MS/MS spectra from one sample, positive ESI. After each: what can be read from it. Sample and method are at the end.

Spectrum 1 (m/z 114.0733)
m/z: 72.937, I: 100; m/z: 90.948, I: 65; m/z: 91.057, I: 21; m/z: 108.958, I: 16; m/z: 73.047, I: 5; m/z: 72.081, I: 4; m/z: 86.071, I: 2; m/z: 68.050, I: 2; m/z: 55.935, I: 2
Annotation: Unknown. RT = 6.5 min

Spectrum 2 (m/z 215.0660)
m/z: 197.056, I: 100, ion: C8H9N2O4+ (H2O lost); m/z: 82.065, I: 35, ion: C5H8N+; m/z: 126.055, I: 35, ion: C6H8NO2+ (C2H3NO3 lost); m/z: 74.096, I: 30; m/z: 166.013, I: 28, ion: C7H4NO4+ (CH7NO lost); m/z: 153.066, I: 26, ion: C7H9N2O2+ (CH2O3 lost); m/z: 185.081, I: 24; m/z: 108.044, I: 23, ion: C6H6NO+; m/z: 72.081, I: 19; m/z: 110.060, I: 18, ion: C6H8NO+; m/z: 136.039, I: 15, ion: C7H6NO2+ (CH5NO3 lost); m/z: 97.029, I: 13, ion: C5H5O2+; m/z: 155.070, I: 13; m/z: 197.023, I: 12
Annotation: C8H11N2O5+; most likely C8H10N2O5 as [M+H]+. No structure assigned. RT = 6.9 min

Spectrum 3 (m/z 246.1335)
m/z: 200.128, I: 100, ion: C10H18NO3+ (CH2O2 lost); m/z: 228.123, I: 83, ion: C11H18NO4+ (H2O lost); m/z: 246.133, I: 56, ion: precursor; m/z: 86.096, I: 23, ion: C5H12N+; m/z: 131.058, I: 21; m/z: 182.117, I: 19, ion: C10H16NO2+ (CH2O2 + H2O lost); m/z: 218.139, I: 17, ion: C10H20NO4+ (CO lost); m/z: 190.071, I: 8, ion: C7H12NO5+ (C4H8 lost); m/z: 154.050, I: 6; m/z: 84.044, I: 6, ion: C4H6NO+; m/z: 210.111, I: 6, ion: C11H16NO3+ (2 H2O lost); m/z: 202.964, I: 5; m/z: 88.039, I: 5, ion: C3H6NO2+; m/z: 85.029, I: 4, ion: C4H5O2+
Annotation: Ion formula C11H20NO5+; adduct and structure open. RT = 6.9 min

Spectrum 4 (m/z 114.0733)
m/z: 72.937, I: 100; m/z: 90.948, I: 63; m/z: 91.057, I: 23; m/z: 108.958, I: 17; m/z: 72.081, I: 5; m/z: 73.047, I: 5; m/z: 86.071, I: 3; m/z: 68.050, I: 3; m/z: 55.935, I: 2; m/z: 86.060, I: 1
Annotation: No confident match or formula. RT = 6.3 min

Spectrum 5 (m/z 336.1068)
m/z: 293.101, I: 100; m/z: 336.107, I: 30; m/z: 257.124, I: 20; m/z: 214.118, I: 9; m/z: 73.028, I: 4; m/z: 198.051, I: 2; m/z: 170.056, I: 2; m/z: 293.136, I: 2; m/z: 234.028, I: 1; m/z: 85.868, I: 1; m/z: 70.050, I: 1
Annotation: Unknown. RT = 6.6 min

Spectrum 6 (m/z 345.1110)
m/z: 136.076, I: 100, ion: C8H10NO+; m/z: 182.048, I: 26, ion: C5H12NO4S+; m/z: 345.112, I: 20, ion: precursor; m/z: 147.044, I: 3; m/z: 328.084, I: 3; m/z: 257.904, I: 2; m/z: 176.067, I: 2; m/z: 126.991, I: 2; m/z: 99.978, I: 2
Annotation: C14H21N2O6S+; most likely C14H20N2O6S as [M+H]+. No structure assigned. Class: Carboxylic acids and derivatives. RT = 6.4 min.
Possible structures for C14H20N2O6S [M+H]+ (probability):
- CS(=O)(=O)CCC(NC(=O)C(N)Cc1ccc(O)cc1)C(=O)O (in silico), p=0.20
- not listed, p=0.80

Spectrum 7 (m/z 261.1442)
m/z: 86.096, I: 100, ion: C5H12N+; m/z: 148.060, I: 20, ion: C5H10NO4+; m/z: 261.144, I: 14, ion: precursor; m/z: 148.004, I: 8; m/z: 69.070, I: 3, ion: C5H9+; m/z: 130.050, I: 1, ion: C5H8NO3+; m/z: 147.113, I: 1, ion: C6H15N2O2+; m/z: 129.103, I: 1, ion: C6H13N2O+; m/z: 102.055, I: 1, ion: C4H8NO2+
Annotation: Level 3: C11H20N2O5 | [M+H]+ | Leu-Glu or isomer | CC(C)CC(N)C(=O)NC(CCC(=O)O)C(=O)O Alternative with the same formula: Isoleucylglutamate (CCC(C)C(N)C(=O)NC(CCC(=O)O)C(=O)O). RT = 6.9 min

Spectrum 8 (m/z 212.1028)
m/z: 195.077, I: 100, ion: C9H11N2O3+ (NH3 lost); m/z: 113.035, I: 29, ion: C4H5N2O2+ (C5H9NO lost); m/z: 212.103, I: 13, ion: precursor; m/z: 125.071, I: 10, ion: C6H9N2O+ (C3H5NO2 lost); m/z: 138.066, I: 8, ion: C6H8N3O+ (C3H6O2 lost); m/z: 194.082, I: 8; m/z: 166.061, I: 5, ion: C7H8N3O2+ (C2H6O lost); m/z: 153.066, I: 5, ion: C7H9N2O2+ (C2H5NO lost); m/z: 92.077, I: 3; m/z: 98.060, I: 3; m/z: 155.163, I: 3; m/z: 178.960, I: 3; m/z: 96.923, I: 2
Annotation: C9H14N3O3+; most likely C9H13N3O3 as [M+H]+. No structure assigned. RT = 6.8 min

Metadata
Sample origin: Homo sapiens
Material: cord serum
Method: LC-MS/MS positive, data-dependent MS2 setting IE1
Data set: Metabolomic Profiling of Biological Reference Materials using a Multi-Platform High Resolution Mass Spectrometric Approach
